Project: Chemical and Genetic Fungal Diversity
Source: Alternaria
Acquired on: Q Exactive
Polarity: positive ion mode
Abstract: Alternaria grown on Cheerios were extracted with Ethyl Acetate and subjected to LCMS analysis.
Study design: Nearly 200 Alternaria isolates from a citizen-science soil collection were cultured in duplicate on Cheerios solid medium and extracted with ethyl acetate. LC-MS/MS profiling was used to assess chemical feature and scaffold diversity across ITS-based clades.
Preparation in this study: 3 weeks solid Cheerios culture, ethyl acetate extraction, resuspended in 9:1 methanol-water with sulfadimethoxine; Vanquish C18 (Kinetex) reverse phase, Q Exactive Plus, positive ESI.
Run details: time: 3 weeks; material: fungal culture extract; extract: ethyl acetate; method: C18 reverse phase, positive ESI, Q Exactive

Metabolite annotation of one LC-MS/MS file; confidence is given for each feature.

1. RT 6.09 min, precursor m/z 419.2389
strong (>30%): 135.0801 [C9H11O+] 387.2130 [C21H32NaO5+ loss of CH4O] 419.2391 [C22H36NaO6+ (precursor)]
medium (5-30%): 152.0338 177.0518 [C8H10NaO3+] 196.0602 229.1558 [C14H22NaO+] 267.1373 363.1111 369.2029 383.2182 388.2161 401.2285 [C22H34NaO5+ loss of H2O]
weak (<5%): 110.0712 178.0494 197.0421 [C7H10NaO5+] 362.1040 386.1949
ID: Ion C22H36NaO6+, likely [M+Na]+ of C22H36O6; structure open.

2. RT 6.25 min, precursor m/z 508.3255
strong (>30%): 135.0801 [C9H11O+] 223.1323 [C13H19O3+]
medium (5-30%): 86.0962 89.0594 173.0957 [C12H13O+] 224.1357 309.2048 [C18H29O4+] 337.2729 [C21H37O3+] 508.3248 [C28H46NO7+ (precursor)]
weak (<5%): 81.0696 95.0853 136.0836 170.1170
ID: Ion C28H46NO7+, likely [M+NH4]+ of C28H42O7; structure open. Likely class: Benzene and substituted derivatives.
Chance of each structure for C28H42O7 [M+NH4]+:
  CCCCOCCOCC(O)COc1ccc(C(C)(C)c2ccc(OCC(O)COC)cc2)cc1 (0.49)
  other (0.51)

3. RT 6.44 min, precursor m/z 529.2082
strong (>30%): 238.1220 [C16H16NO+] 292.0937 [C16H15NNaO3+] 529.2068 [C32H30N2NaO4+ (precursor)]
medium (5-30%): 105.0333 [C7H5O+] 117.0696 [C9H9+] 260.1040 [C16H15NNaO+] 293.0967 332.1425
weak (<5%): 122.0597 [C7H8NO+] 373.1693 441.2583
ID: Tentative: Asperphenamate (C32H30N2O4, [M+Na]+), O=C(NC(COC(=O)C(Cc1ccccc1)NC(=O)c1ccccc1)Cc1ccccc1)c1ccccc1, or a close isomer. Compound class: Organic acids and derivatives / Carboxylic acids and derivatives.

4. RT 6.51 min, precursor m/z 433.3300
strong (>30%): 273.2206 [C19H29O+]
medium (5-30%): 85.0646 [C5H9O+] 113.0594 147.1164 [C11H15+] 161.1320 [C12H17+] 255.2101 [C19H27+] 272.2085 274.2240 357.2775 415.3194 433.3332 [C27H45O4+ (precursor)]
weak (<5%): 121.1009 [C9H13+] 159.1164 [C12H15+] 254.1978 256.2134 416.3225
ID: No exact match. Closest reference: Tigogenin, CC1CCC2(OC1)OC1CC3C4CCC5CC(O)CCC5(C)C4CCC3(C)C1C2C ([M+H]+ 417.3363), shifted by +15.9949 (+O). Likely C27H44O4, observed as [M+H]+. Treat the relationship as a lead only.

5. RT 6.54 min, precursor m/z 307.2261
strong (>30%): 83.0853 [C6H11+] 109.0645 [C7H9O+] 137.0594 165.1270 [C11H17O+] 307.2261 [C19H31O3+ (precursor)]
medium (5-30%): 55.0544 [C4H7+] 67.0542 [C5H7+] 69.0698 [C5H9+] 79.0540 [C6H7+] 81.0333 [C5H5O+] 81.0697 [C6H9+] 93.0697 [C7H9+] 95.0489 [C6H7O+] 95.0853 [C7H11+] 105.0697 [C8H9+] 107.0852 [C8H11+] 149.1322 [C11H17+] 275.1997
ID: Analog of FA 18:4; mass difference +30.0106, +CH2O. That gives C19H30O3 ([M+H]+). Treat the relationship as a lead only.

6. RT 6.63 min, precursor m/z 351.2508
strong (>30%): 137.0958 [C9H13O+] 351.2498 [C21H35O4+ (precursor)]
medium (5-30%): 57.0337 [C3H5O+] 67.0542 [C5H7+] 69.0698 [C5H9+] 71.0854 [C5H11+] 81.0697 [C6H9+] 93.0696 [C7H9+] 95.0853 [C7H11+] 99.0802 [C6H11O+] 107.0852 [C8H11+] 109.1009 [C8H13+] 119.0853 [C9H11+] 121.1011 [C9H13+] 135.1167 [C10H15+] 154.0491 333.2408 [C21H33O3+ loss of H2O] 334.2002
ID: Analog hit: FA 18:3;O | [M+H]+ | delta +56.0262 | +C3H4O. So [M+H]+ of C21H34O4. The formula is firmer than the structure.

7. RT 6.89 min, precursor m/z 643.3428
strong (>30%): 643.3427 [C34H52NaO10+ (precursor)]
medium (5-30%): 311.1092 [C13H20NaO7+] 355.2234 [C21H32NaO3+]
weak (<5%): 89.0594 312.1128 356.2262 390.0687 446.1316
ID: Ion C34H52NaO10+, likely [M+Na]+ of C34H52O10; structure open. Likely class: Prenol lipids.

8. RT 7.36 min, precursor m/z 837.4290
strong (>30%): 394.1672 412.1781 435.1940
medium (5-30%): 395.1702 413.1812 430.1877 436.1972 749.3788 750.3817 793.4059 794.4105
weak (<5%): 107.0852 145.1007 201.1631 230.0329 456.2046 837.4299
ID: Unknown.

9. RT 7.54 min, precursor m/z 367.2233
strong (>30%): 177.0517 [C8H10NaO3+] 367.2230 [C22H32NaO3+ (precursor)]
medium (5-30%): 67.0542 [C5H7+] 69.0698 [C5H9+] 81.0697 [C6H9+] 93.0697 [C7H9+] 95.0853 [C7H11+] 107.0852 [C8H11+] 109.1009 [C8H13+] 121.1008 [C9H13+] 145.1008 [C11H13+] 159.1163 [C12H15+] 197.1320 [C15H17+] 201.1633 [C15H21+] 207.0710 235.1530 293.1893 [C21H25O+ loss of CH7NaO2] 349.2517
ID: Ion C22H32NaO3+, likely [M+Na]+ of C22H32O3; structure open.
Chance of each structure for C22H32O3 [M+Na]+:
  Tricycloalternarene 5b, COC1CCC2=C(CC3C(C(C)=CCC=C(C)C)CCC3(C)O2)C1=O (0.08)
  Tricycloalternarene 4a, COC1CCC(=O)C2=C1OC1(C)CC=C(C(C)CCC=C(C)C)C1C2 (0.04)
  other (0.88)

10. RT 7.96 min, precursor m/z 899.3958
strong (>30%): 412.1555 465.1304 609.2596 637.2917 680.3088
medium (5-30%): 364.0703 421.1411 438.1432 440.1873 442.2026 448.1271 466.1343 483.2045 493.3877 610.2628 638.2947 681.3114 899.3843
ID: Unknown.

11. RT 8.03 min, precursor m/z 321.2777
strong (>30%): 57.0700 [C4H9+] 69.0698 [C5H9+] 71.0854 [C5H11+] 81.0697 [C6H9+] 95.0853 [C7H11+] 97.1010 [C7H13+] 107.0853 [C8H11+] 109.1010 [C8H13+] 121.1009 [C9H13+] 123.1166 [C9H15+] 149.1322 [C11H17+] 163.1477 [C12H19+] 179.1426 [C12H19O+] 189.1634 [C14H21+] 219.2102 [C16H27+] 259.2415 [C19H31+ loss of C2H6O2] 303.2683 [C21H35O+ loss of H2O]
medium (5-30%): 123.0801 [C8H11O+]
ID: The ion is C21H37O2+.

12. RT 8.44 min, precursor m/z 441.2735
strong (>30%): 196.0964 [C10H14NO3+] 201.1633 [C15H21+] 400.2469 [C24H34NO4+ loss of C2H3N]
medium (5-30%): 69.0698 [C5H9+] 81.0697 [C6H9+] 84.0442 [C4H6NO+] 95.0853 [C7H11+] 105.0696 [C8H9+] 107.0853 [C8H11+] 145.1008 [C11H13+] 159.1164 [C12H15+] 163.1476 [C12H19+] 178.0858 [C10H12NO2+] 188.0550 202.1667 332.1844 [C19H26NO4+] 382.2365 [C24H32NO3+ loss of C2H5NO] 401.2501
ID: The ion is C26H37N2O4+. Another ion of the same compound would help confirm this.

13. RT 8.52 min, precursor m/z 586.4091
strong (>30%): 60.0445 [C2H6NO+] 586.4087 [C35H56NO6+ (precursor)]
medium (5-30%): 81.0697 [C6H9+] 95.0853 [C7H11+] 280.2626 [C18H34NO+] 281.1375 [C15H21O5+] 298.2735 [C18H36NO2+]
weak (<5%): 56.0497 67.0542 [C5H7+] 69.0699 [C5H9+] 74.0599 [C3H8NO+] 83.0853 93.0696 107.0851 [C8H11+] 109.1012 [C8H13+] 235.1317 [C14H19O3+] 263.1271 [C15H19O4+] 421.2545
ID: The ion is C35H56NO6+.

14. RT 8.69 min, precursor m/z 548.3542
strong (>30%): 192.0627 [C8H11NNaO3+] 210.0732 [C8H13NNaO4+]
medium (5-30%): 69.0699 [C5H9+] 95.0853 [C7H11+] 339.2881 [C21H39O3+] 379.2811 [C21H40NaO4+] 447.2697 [C24H40NaO6+] 548.3544 [C29H51NNaO7+ (precursor)]
weak (<5%): 81.0698 [C6H9+] 83.0853 [C6H11+] 193.0665
ID: Ion C29H51NNaO7+, likely [M+Na]+ of C29H51NO7; structure open.

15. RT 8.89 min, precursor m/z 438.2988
strong (>30%): 172.0390 [C10H6NO2+] 190.0495 [C10H8NO3+] 438.2988 [C28H40NO3+ (precursor)]
medium (5-30%): 69.0698 [C5H9+] 81.0697 [C6H9+] 95.0853 [C7H11+] 97.1010 [C7H13+] 107.0853 [C8H11+] 109.1010 [C8H13+] 121.1009 [C9H13+] 123.1165 [C9H15+] 135.1166 [C10H15+] 146.0597 [C9H8NO+] 149.1321 [C11H17+] 150.0546 [C8H8NO2+] 163.1476 [C12H19+] 165.0908 [C10H13O2+] 219.2102 [C16H27+]
ID: Ion C28H40NO3+, likely [M+H]+ of C28H39NO3; structure open.

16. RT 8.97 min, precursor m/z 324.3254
strong (>30%): 62.0601 [C2H8NO+]
medium (5-30%): 57.0701 [C4H9+] 67.0542 [C5H7+] 69.0698 [C5H9+] 71.0854 [C5H11+] 81.0697 [C6H9+] 83.0854 [C6H11+] 95.0854 [C7H11+] 97.1010 [C7H13+] 109.1009 [C8H13+] 111.1165 [C8H15+] 121.1009 [C9H13+] 123.1167 [C9H15+] 135.1166 [C10H15+] 149.1321 [C11H17+] 284.2938 [C18H38NO+ loss of C3H4] 307.2988 [C21H39O+ loss of NH3] 324.3260 [C21H42NO+ (precursor)]
ID: The ion is C21H42NO+.

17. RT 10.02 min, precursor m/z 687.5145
strong (>30%): 687.5137 [C40H72NaO7+ (precursor)]
medium (5-30%): 351.2494 [C19H36NaO4+] 407.2753 [C22H40NaO5+]
weak (<5%): 67.0542 [C5H7+] 69.0699 [C5H9+] 81.0697 [C6H9+] 83.0853 [C6H11+] 93.0696 95.0853 [C7H11+] 97.1010 107.0852 109.1010 [C8H13+] 125.0958 337.2732 [C21H37O3+] 352.2526 408.2762 413.2539
ID: Ion C40H72NaO7+, likely [M+Na]+ of C40H72O7; structure open. Another ion of the same compound would help confirm this.
